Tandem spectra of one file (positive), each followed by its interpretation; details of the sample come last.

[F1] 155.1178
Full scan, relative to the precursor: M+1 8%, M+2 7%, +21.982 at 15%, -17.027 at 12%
intense at m/z 86.0964 [C5H12N+].
moderate at m/z 67.0386,74.9404,84.0806 [C5H10N+].
ID: The ion is C8H15N2O+. Retention time: 8.9 min. Energy setting: 50.

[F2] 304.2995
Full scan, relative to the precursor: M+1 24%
intense at m/z 91.0542 [C7H7+].
moderate at m/z 58.0650 [C3H8N+],212.2369 [C14H30N+],304.2998 [C21H38N+ precursor].
ID: The ion is C21H38N+. Class: Benzene and substituted derivatives. Retention time: 8.9 min. Energy setting: 50.

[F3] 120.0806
intense at m/z 103.0541 [C8H7+],120.0807 [C8H10N+ precursor].
faint at m/z 56.0495 [C3H6N+],74.0599,77.0383 [C6H5+],91.0542 [C7H7+],93.0696 [C7H9+],102.0546.
ID: The ion is C8H10N+. Possibly formed in the source. Retention time: 8.9 min. Energy setting: 50.

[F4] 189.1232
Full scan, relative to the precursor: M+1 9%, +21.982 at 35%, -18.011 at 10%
intense at m/z 86.0967 [C5H12N+].
moderate at m/z 44.0493 [C2H6N+],72.0807 [C4H10N+],82.9166,120.0812,152.0881.
ID: Likely formula C8H16N2O3 ([M+H]+, ion C8H17N2O3+). Class: Carboxylic acids and derivatives. Retention time: 8.9 min. Energy setting: 50.

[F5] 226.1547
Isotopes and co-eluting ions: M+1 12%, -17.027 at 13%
intense at m/z 70.0651 [C4H8N+],125.0711 [C6H9N2O+],209.1284 [C11H17N2O2+].
moderate at m/z 107.0776,226.1568 [C11H20N3O2+ precursor].
ID: The ion is C11H20N3O2+. Retention time: 8.9 min. Energy setting: 50.

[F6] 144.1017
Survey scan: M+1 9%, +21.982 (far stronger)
intense at m/z 98.0961 [C6H12N+].
moderate at m/z 70.0652 [C4H8N+],98.0603 [C5H8NO+],144.1019 [C7H14NO2+ precursor].
faint at m/z 128.9124.
ID: The ion is C7H14NO2+. Retention time: 8.9 min. Energy setting: 50.

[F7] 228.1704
intense at m/z 84.0809 [C5H10N+],127.0865 [C6H11N2O+],211.1433 [C11H19N2O2+].
moderate at m/z 70.0652 [C4H8N+],72.0809 [C4H10N+],86.1228,173.2098,183.1493 [C10H19N2O+].
ID: The ion is C11H22N3O2+. Retention time: 8.9 min. Energy setting: 50.

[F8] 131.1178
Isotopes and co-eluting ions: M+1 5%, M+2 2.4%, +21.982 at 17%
intense at m/z 69.0700 [C5H9+],86.0964 [C5H12N+],114.0914 [C6H12NO+].
moderate at m/z 46.0287 [CH4NO+],58.0287 [C2H4NO+],85.0478,85.0841,103.0542,131.1189 [C6H15N2O+ precursor].
ID: Likely formula C6H14N2O ([M+H]+, ion C6H15N2O+). Class: Carboxylic acids and derivatives. Retention time: 8.9 min. Energy setting: 50.
Candidates for C6H14N2O [M+H]+, with the chance of each: N-(5-aminopentyl)formamide, NCCCCCNC=O (0.45); none of these (0.55)

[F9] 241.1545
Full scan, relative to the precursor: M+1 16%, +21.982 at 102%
intense at m/z 72.0806 [C4H10N+],86.0966 [C5H12N+].
moderate at m/z 55.0542 [C4H7+],70.0648 [C4H8N+],82.0653 [C5H8N+],241.1551 [C12H21N2O3+ precursor].
ID: The ion is C12H21N2O3+. Class: Carboxylic acids and derivatives. Retention time: 8.9 min. Energy setting: 50.

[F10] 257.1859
intense at m/z 98.0965 [C6H12N+].
moderate at m/z 70.0652 [C4H8N+],84.0810 [C5H10N+],98.0601 [C5H8NO+],126.0551 [C6H8NO2+].
faint at m/z 99.0088,112.0760 [C6H10NO+],129.1024 [C6H13N2O+],156.9855,203.9539,240.3002.
ID: The ion is C13H25N2O3+. Retention time: 8.9 min. Energy setting: 50.

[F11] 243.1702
intense at m/z 84.0808 [C5H10N+],98.0964 [C6H12N+].
moderate at m/z 70.0652 [C4H8N+],84.0444 [C4H6NO+],86.0961 [C5H12N+],98.0604 [C5H8NO+].
faint at m/z 55.9737,119.9202.
ID: The ion is C12H23N2O3+. Retention time: 8.9 min. Energy setting: 50.

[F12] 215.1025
intense at m/z 70.0650 [C4H8N+].
ID: The ion is C9H15N2O4+. Class: Carboxylic acids and derivatives. Retention time: 8.9 min. Energy setting: 50.

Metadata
Organism: Escherichia coli
Mass spectrometer: Thermo Orbitrap Exploris 240
Strain: clinical isolate
Material: culture supernatant
Time: 4 h
Dose: 4x MIC
Data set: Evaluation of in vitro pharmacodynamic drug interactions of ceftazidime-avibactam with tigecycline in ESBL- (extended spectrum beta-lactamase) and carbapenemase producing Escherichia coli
